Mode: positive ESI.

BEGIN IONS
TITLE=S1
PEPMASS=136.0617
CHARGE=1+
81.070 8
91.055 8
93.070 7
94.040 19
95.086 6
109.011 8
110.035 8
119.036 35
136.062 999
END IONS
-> Ion formula C5H6N5+; adduct and structure open. Likely class: Imidazopyrimidines. Possibly formed in the source. Estimated probability 0.97.
Peak assignments: m/z 136.062 C5H6N5+ (precursor); m/z 119.036 C5H3N4+; m/z 94.040 C4H4N3+

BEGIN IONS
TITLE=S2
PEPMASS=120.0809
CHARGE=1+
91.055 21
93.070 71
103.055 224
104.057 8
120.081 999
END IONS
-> Ion formula C8H10N+; adduct and structure open. Estimated probability 1.00.
Peak assignments: m/z 120.081 C8H10N+ (precursor); m/z 103.055 C8H7+; m/z 93.070 C7H9+; m/z 91.055 C7H7+

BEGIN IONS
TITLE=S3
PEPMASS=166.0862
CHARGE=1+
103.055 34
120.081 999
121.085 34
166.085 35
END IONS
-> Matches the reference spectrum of Phenylalanine. Formula C9H11NO2, ion [M+H]+, structure c1ccc(CC(N)C(=O)O)cc1.
Peak assignments: m/z 166.085 C9H12NO2+ (precursor); m/z 120.081 C8H10N+; m/z 103.055 C8H7+

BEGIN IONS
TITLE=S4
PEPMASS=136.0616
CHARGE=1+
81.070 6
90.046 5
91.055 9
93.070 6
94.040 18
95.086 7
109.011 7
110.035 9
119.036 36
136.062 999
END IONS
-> Ion formula C5H6N5+; adduct and structure open. Possibly formed in the source. Estimated probability 1.00.
Peak assignments: m/z 136.062 C5H6N5+ (precursor); m/z 119.036 C5H3N4+; m/z 94.040 C4H4N3+

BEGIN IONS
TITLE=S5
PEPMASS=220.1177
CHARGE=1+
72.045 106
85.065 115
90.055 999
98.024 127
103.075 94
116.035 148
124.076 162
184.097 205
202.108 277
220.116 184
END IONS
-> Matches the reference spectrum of pantothenic acid. Formula C9H17NO5, ion [M+H]+, structure CC(C)(CO)C(O)C(=O)NCCC(=O)O. Compound class: Organic oxygen compounds > Organooxygen compounds.
Peak assignments: m/z 220.116 C9H18NO5+ (precursor); m/z 202.108 C9H16NO4+; m/z 184.097 C9H14NO3+; m/z 124.076 C7H10NO+; m/z 116.035 C4H6NO3+; m/z 103.075 C5H11O2+; m/z 98.024 C4H4NO2+; m/z 90.055 C3H8NO2+; m/z 85.065 C5H9O+; m/z 72.045 C3H6NO+

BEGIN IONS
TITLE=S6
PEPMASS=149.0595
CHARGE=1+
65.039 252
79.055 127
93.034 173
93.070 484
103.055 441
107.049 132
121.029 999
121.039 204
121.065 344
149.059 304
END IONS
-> Ion formula C9H9O2+; adduct and structure open. Estimated probability 1.00.
Peak assignments: m/z 149.059 C9H9O2+ (precursor); m/z 121.065 C8H9O+; m/z 121.029 C7H5O2+; m/z 107.049 C7H7O+; m/z 103.055 C8H7+; m/z 93.070 C7H9+; m/z 93.034 C6H5O+; m/z 79.055 C6H7+; m/z 65.039 C5H5+

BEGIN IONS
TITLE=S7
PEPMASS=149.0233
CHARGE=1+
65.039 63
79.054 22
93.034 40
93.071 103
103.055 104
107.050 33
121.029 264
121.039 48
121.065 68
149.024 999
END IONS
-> Ion formula C8H5O3+; adduct and structure open. Estimated probability 1.00.
Peak assignments: m/z 149.024 C8H5O3+ (precursor); m/z 121.029 C7H5O2+; m/z 93.034 C6H5O+; m/z 65.039 C5H5+

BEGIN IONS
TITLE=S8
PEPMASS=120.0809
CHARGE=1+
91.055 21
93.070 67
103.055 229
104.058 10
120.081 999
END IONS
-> Ion formula C8H10N+; adduct and structure open. Possibly formed in the source. Estimated probability 1.00.
Peak assignments: m/z 120.081 C8H10N+ (precursor); m/z 103.055 C8H7+; m/z 93.070 C7H9+; m/z 91.055 C7H7+

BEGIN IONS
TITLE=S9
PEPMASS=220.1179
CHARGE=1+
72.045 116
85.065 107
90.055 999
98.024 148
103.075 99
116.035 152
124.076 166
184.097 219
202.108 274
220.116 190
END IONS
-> pantothenic acid, C9H17NO5, [M+H]+, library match (level 2). SMILES CC(C)(CO)C(O)C(=O)NCCC(=O)O.
Peak assignments: m/z 220.116 C9H18NO5+ (precursor); m/z 202.108 C9H16NO4+; m/z 184.097 C9H14NO3+; m/z 124.076 C7H10NO+; m/z 116.035 C4H6NO3+; m/z 103.075 C5H11O2+; m/z 98.024 C4H4NO2+; m/z 90.055 C3H8NO2+; m/z 85.065 C5H9O+; m/z 72.045 C3H6NO+

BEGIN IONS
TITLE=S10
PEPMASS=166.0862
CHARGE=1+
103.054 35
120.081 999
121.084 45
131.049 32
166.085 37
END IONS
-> [M+H]+, C9H11NO2, NC(Cc1ccccc1)C(=O)O, Phenylalanine [level 2].
Peak assignments: m/z 166.085 C9H12NO2+ (precursor); m/z 131.049 C9H7O+; m/z 120.081 C8H10N+; m/z 103.054 C8H7+

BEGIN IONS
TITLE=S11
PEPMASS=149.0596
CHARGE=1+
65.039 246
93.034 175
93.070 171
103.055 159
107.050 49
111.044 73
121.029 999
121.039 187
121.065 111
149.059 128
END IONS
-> Ion formula C9H9O2+; adduct and structure open. Estimated probability 1.00.
Peak assignments: m/z 149.059 C9H9O2+ (precursor); m/z 121.065 C8H9O+; m/z 121.029 C7H5O2+; m/z 111.044 C6H7O2+; m/z 107.050 C7H7O+; m/z 103.055 C8H7+; m/z 93.070 C7H9+; m/z 93.034 C6H5O+; m/z 65.039 C5H5+

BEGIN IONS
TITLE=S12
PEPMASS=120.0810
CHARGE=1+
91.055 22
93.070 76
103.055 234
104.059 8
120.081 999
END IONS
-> Ion formula C8H10N+; adduct and structure open. Estimated probability 1.00.
Peak assignments: m/z 120.081 C8H10N+ (precursor); m/z 103.055 C8H7+; m/z 93.070 C7H9+; m/z 91.055 C7H7+

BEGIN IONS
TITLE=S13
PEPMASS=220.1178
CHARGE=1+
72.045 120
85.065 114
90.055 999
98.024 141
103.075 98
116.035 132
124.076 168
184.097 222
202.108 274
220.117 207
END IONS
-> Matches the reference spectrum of pantothenic acid. Formula C9H17NO5, ion [M+H]+, structure CC(C)(CO)C(O)C(=O)NCCC(=O)O. Regioisomers cannot be ruled out by MS2. Belongs to Organic oxygen compounds > Organooxygen compounds.
Peak assignments: m/z 220.117 C9H18NO5+ (precursor); m/z 202.108 C9H16NO4+; m/z 184.097 C9H14NO3+; m/z 124.076 C7H10NO+; m/z 116.035 C4H6NO3+; m/z 103.075 C5H11O2+; m/z 98.024 C4H4NO2+; m/z 90.055 C3H8NO2+; m/z 85.065 C5H9O+; m/z 72.045 C3H6NO+

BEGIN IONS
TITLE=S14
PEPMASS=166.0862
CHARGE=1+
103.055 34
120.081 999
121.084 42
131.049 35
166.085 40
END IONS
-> Putatively Phenylalanine (C9H11NO2, [M+H]+): NC(Cc1ccccc1)C(=O)O Stereochemistry is not determined.
Peak assignments: m/z 166.085 C9H12NO2+ (precursor); m/z 131.049 C9H7O+; m/z 120.081 C8H10N+; m/z 103.055 C8H7+

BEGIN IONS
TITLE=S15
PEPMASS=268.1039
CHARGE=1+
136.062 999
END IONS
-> Ion formula C10H14N5O4+; adduct and structure open. Estimated probability 0.99.
Peak assignments: m/z 136.062 C5H6N5+
Ranked candidates for C10H13N5O4 [M+H]+: 2-(hydroxymethyl)-5-(2-imino-1H-purin-9-yl)oxolane-3,4-diol, N=c1nc2c(c[nH]1)ncn2C1OC(CO)C(O)C1O, p=0.12; Adenosine, Nc1ncnc2c1ncn2C1OC(CO)C(O)C1O, p=0.10; Nc1nncc2c1ncn2C1OC(CO)C(O)C1O, p=0.05; other, p=0.73

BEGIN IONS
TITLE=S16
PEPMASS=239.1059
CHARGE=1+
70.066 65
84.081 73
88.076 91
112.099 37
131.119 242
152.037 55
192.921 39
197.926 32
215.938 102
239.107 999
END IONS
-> C8H18N2O4S, seen as [M+H]+; assigned to 4-(2-Hydroxyethyl)-1-piperazineethanesulfonic acid, O=S(=O)(O)CCN1CCN(CCO)CC1. Likely class: Diazinanes. Estimated probability 0.93.
Peak assignments: m/z 239.107 C8H19N2O4S+ (precursor); m/z 152.037 C4H10NO3S+; m/z 131.119 C6H15N2O+; m/z 88.076 C4H10NO+; m/z 84.081 C5H10N+; m/z 70.066 C4H8N+
Ranked candidates for C8H18N2O4S [M+H]+: 4-(2-Hydroxyethyl)-1-piperazineethanesulfonic acid, O=S(=O)(O)CCN1CCN(CCO)CC1, p=0.93; other, p=0.07

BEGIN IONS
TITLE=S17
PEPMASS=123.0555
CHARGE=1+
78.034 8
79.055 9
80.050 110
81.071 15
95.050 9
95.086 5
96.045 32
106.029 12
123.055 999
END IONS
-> Ion formula C6H7N2O+; adduct and structure open. Likely class: Pyridines and derivatives. Estimated probability 1.00.
Peak assignments: m/z 123.055 C6H7N2O+ (precursor); m/z 106.029 C6H4NO+; m/z 96.045 C5H6NO+; m/z 80.050 C5H6N+; m/z 78.034 C5H4N+

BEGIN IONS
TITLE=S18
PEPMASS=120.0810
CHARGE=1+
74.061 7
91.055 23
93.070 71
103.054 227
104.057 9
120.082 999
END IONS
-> Ion formula C8H10N+; adduct and structure open. Estimated probability 1.00.
Peak assignments: m/z 120.082 C8H10N+ (precursor); m/z 103.054 C8H7+; m/z 93.070 C7H9+; m/z 91.055 C7H7+

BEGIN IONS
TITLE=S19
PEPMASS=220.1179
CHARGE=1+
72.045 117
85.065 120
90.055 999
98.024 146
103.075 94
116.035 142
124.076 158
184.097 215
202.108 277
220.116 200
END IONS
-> pantothenic acid, C9H17NO5, [M+H]+, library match (level 2). SMILES CC(C)(CO)C(O)C(=O)NCCC(=O)O.
Peak assignments: m/z 220.116 C9H18NO5+ (precursor); m/z 202.108 C9H16NO4+; m/z 184.097 C9H14NO3+; m/z 124.076 C7H10NO+; m/z 116.035 C4H6NO3+; m/z 103.075 C5H11O2+; m/z 98.024 C4H4NO2+; m/z 90.055 C3H8NO2+; m/z 85.065 C5H9O+; m/z 72.045 C3H6NO+

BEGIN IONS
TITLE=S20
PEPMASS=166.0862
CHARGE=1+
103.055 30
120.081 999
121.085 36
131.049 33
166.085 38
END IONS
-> C9H11NO2, seen as [M+H]+. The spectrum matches Phenylalanine, NC(Cc1ccccc1)C(=O)O (MSI level 2). Compound class: Organic acids and derivatives > Carboxylic acids and derivatives.
Peak assignments: m/z 166.085 C9H12NO2+ (precursor); m/z 131.049 C9H7O+; m/z 120.081 C8H10N+; m/z 103.055 C8H7+

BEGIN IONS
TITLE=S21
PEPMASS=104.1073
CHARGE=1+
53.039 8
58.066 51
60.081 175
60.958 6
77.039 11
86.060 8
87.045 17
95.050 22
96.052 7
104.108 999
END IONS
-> C5H14NO, seen as [M]+; assigned to Choline, C[N+](C)(C)CCO. Likely class: Organonitrogen compounds. Estimated probability 0.90.
Peak assignments: m/z 104.108 C5H14NO+ (precursor); m/z 60.081 C3H10N+ protonated trimethylamine; m/z 58.066 C3H8N+ dimethyliminium; m/z 53.039 C4H5+
Ranked candidates for C5H14NO [M]+: Choline, C[N+](C)(C)CCO, p=0.90; other, p=0.10

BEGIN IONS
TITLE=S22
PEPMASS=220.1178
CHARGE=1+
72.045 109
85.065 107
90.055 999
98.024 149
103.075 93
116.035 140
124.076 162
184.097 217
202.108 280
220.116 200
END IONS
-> [M+H]+ of pantothenic acid (C9H17NO5); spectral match. C(C)(C)(CO)C(O)C(=O)NCCC(=O)O Stereochemistry is not determined. Compound class: Organooxygen compounds.
Peak assignments: m/z 220.116 C9H18NO5+ (precursor); m/z 202.108 C9H16NO4+; m/z 184.097 C9H14NO3+; m/z 124.076 C7H10NO+; m/z 116.035 C4H6NO3+; m/z 103.075 C5H11O2+; m/z 98.024 C4H4NO2+; m/z 90.055 C3H8NO2+; m/z 85.065 C5H9O+; m/z 72.045 C3H6NO+

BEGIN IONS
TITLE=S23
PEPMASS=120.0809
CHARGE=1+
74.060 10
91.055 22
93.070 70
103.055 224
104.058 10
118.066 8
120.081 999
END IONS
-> Ion formula C8H10N+; adduct and structure open. Possibly formed in the source. Estimated probability 1.00.
Peak assignments: m/z 120.081 C8H10N+ (precursor); m/z 103.055 C8H7+; m/z 93.070 C7H9+; m/z 91.055 C7H7+

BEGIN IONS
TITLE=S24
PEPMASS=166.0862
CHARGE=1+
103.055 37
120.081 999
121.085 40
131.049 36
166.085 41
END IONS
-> Putatively Phenylalanine (C9H11NO2, [M+H]+): NC(Cc1ccccc1)C(=O)O Regioisomers cannot be ruled out by MS2. Belongs to Carboxylic acids and derivatives.
Peak assignments: m/z 166.085 C9H12NO2+ (precursor); m/z 131.049 C9H7O+; m/z 120.081 C8H10N+; m/z 103.055 C8H7+

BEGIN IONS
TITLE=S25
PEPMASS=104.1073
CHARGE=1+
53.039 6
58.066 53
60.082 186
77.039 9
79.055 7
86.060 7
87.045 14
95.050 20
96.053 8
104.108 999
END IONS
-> C5H14NO, seen as [M]+; assigned to Choline, C[N+](C)(C)CCO. Likely class: Organonitrogen compounds. Estimated probability 0.90.
Peak assignments: m/z 104.108 C5H14NO+ (precursor); m/z 60.082 C3H10N+ protonated trimethylamine; m/z 58.066 C3H8N+ dimethyliminium
Ranked candidates for C5H14NO [M]+: Choline, C[N+](C)(C)CCO, p=0.90; other, p=0.10

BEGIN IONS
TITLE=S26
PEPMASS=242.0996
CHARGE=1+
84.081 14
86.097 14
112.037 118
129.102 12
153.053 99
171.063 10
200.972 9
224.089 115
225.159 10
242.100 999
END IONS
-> [M+Na]+, C9H17NO5, CC(C)(CO)C(O)C(=O)NCCC(=O)O, pantothenic acid [level 2] Isomers are not excluded.
Peak assignments: m/z 242.100 C9H17NNaO5+ (precursor); m/z 224.089 C9H15NNaO4+; m/z 171.063 C6H12NaO4+; m/z 153.053 C6H10NaO3+; m/z 112.037 C3H7NNaO2+

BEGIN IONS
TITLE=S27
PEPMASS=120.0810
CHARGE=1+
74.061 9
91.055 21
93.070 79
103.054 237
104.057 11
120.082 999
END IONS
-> Ion formula C8H10N+; adduct and structure open. Possibly formed in the source. Estimated probability 1.00.
Peak assignments: m/z 120.082 C8H10N+ (precursor); m/z 103.054 C8H7+; m/z 93.070 C7H9+; m/z 91.055 C7H7+

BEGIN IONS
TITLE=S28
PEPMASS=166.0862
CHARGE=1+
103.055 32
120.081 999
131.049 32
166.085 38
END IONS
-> Level 2: Phenylalanine | C9H11NO2 | [M+H]+ | NC(Cc1ccccc1)C(=O)O. (Organic acids and derivatives > Carboxylic acids and derivatives).
Peak assignments: m/z 166.085 C9H12NO2+ (precursor); m/z 131.049 C9H7O+; m/z 120.081 C8H10N+; m/z 103.055 C8H7+

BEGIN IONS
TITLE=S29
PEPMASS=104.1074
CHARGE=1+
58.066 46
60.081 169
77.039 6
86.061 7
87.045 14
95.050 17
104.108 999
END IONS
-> C5H14NO, seen as [M]+; assigned to Choline, C[N+](C)(C)CCO. Likely class: Organonitrogen compounds. Estimated probability 0.91.
Peak assignments: m/z 104.108 C5H14NO+ (precursor); m/z 60.081 C3H10N+ protonated trimethylamine; m/z 58.066 C3H8N+ dimethyliminium
Ranked candidates for C5H14NO [M]+: Choline, C[N+](C)(C)CCO, p=0.91; other, p=0.09

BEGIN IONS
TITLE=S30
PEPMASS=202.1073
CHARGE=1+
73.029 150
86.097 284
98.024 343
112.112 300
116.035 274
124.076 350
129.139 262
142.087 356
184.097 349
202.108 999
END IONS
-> Ion formula C9H16NO4+; adduct and structure open. Estimated probability 1.00.
Peak assignments: m/z 202.108 C9H16NO4+ (precursor); m/z 184.097 C9H14NO3+; m/z 142.087 C7H12NO2+; m/z 124.076 C7H10NO+; m/z 116.035 C4H6NO3+; m/z 112.112 C7H14N+; m/z 98.024 C4H4NO2+; m/z 86.097 C5H12N+; m/z 73.029 C3H5O2+

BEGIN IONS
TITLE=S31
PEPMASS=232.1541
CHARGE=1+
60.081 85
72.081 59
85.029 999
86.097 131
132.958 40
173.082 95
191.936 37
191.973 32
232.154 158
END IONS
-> CAR 4:0, C11H21NO4, [M+H]+; acylcarnitine by its class-specific fragments.
Peak assignments: m/z 232.154 C11H22NO4+ (precursor); m/z 173.082 C8H13O4+; m/z 86.097 C5H12N+; m/z 85.029 C4H5O2+; m/z 72.081 C4H10N+; m/z 60.081 C3H10N+

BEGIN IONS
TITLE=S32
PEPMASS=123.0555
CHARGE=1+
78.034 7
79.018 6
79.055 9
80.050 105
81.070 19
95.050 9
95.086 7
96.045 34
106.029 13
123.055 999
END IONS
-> Ion formula C6H7N2O+; adduct and structure open. Likely class: Pyridines and derivatives. Estimated probability 1.00.
Peak assignments: m/z 123.055 C6H7N2O+ (precursor); m/z 106.029 C6H4NO+; m/z 96.045 C5H6NO+; m/z 80.050 C5H6N+; m/z 79.018 C5H3O+; m/z 78.034 C5H4N+

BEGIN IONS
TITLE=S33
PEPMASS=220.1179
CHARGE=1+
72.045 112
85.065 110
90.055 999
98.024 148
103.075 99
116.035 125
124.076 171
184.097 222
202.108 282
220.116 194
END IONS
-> pantothenic acid, C9H17NO5, [M+H]+, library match (level 2). SMILES CC(C)(CO)C(O)C(=O)NCCC(=O)O Regioisomers cannot be ruled out by MS2. (Organic oxygen compounds > Organooxygen compounds).
Peak assignments: m/z 220.116 C9H18NO5+ (precursor); m/z 202.108 C9H16NO4+; m/z 184.097 C9H14NO3+; m/z 124.076 C7H10NO+; m/z 116.035 C4H6NO3+; m/z 103.075 C5H11O2+; m/z 98.024 C4H4NO2+; m/z 90.055 C3H8NO2+; m/z 85.065 C5H9O+; m/z 72.045 C3H6NO+

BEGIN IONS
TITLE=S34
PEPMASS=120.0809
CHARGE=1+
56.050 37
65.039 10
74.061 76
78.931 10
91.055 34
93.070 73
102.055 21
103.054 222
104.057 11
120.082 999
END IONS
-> Ion formula C8H10N+; adduct and structure open. Possibly formed in the source. Estimated probability 1.00.
Peak assignments: m/z 120.082 C8H10N+ (precursor); m/z 103.054 C8H7+; m/z 93.070 C7H9+; m/z 91.055 C7H7+; m/z 65.039 C5H5+; m/z 56.050 C3H6N+

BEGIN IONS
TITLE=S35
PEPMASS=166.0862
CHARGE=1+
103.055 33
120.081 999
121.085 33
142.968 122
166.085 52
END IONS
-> Ion formula C9H12NO2+; adduct and structure open. Likely class: Carboxylic acids and derivatives. Estimated probability 1.00.
Peak assignments: m/z 166.085 C9H12NO2+ (precursor); m/z 120.081 C8H10N+

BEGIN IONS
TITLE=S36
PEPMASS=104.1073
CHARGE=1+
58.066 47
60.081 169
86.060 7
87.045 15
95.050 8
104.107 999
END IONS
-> C5H14NO, seen as [M]+; assigned to Choline, C[N+](C)(C)CCO. Likely class: Organonitrogen compounds. Estimated probability 0.93.
Peak assignments: m/z 104.107 C5H14NO+ (precursor); m/z 60.081 C3H10N+ protonated trimethylamine; m/z 58.066 C3H8N+ dimethyliminium
Ranked candidates for C5H14NO [M]+: Choline, C[N+](C)(C)CCO, p=0.93; other, p=0.07

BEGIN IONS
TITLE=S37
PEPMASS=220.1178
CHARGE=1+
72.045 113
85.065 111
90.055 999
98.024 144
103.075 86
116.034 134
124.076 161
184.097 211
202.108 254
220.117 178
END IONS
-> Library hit: pantothenic acid; C9H17NO5; [M+H]+; O=C(NCCC(=O)O)C(O)C(C)(C)CO.
Peak assignments: m/z 220.117 C9H18NO5+ (precursor); m/z 202.108 C9H16NO4+; m/z 184.097 C9H14NO3+; m/z 124.076 C7H10NO+; m/z 116.034 C4H6NO3+; m/z 103.075 C5H11O2+; m/z 98.024 C4H4NO2+; m/z 90.055 C3H8NO2+; m/z 85.065 C5H9O+; m/z 72.045 C3H6NO+

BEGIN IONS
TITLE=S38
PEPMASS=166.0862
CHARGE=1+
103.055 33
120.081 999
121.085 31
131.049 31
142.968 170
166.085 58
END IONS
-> Ion formula C9H12NO2+; adduct and structure open. Likely class: Carboxylic acids and derivatives. Estimated probability 1.00.
Peak assignments: m/z 166.085 C9H12NO2+ (precursor); m/z 120.081 C8H10N+

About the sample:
Study organism: Rattus norvegicus
Mass spectrometer: Thermo Q Exactive HF-X Orbitrap
Method: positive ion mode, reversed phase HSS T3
Run details: chromatography: Reversed phase; ACQUITY UPLC HSS T3 (100 x 2.1mm,1.8um); material: Rat H9C2 cell line
Project: The metabolic effects of succinylation and desuccinylation of HADHB at lysine 292
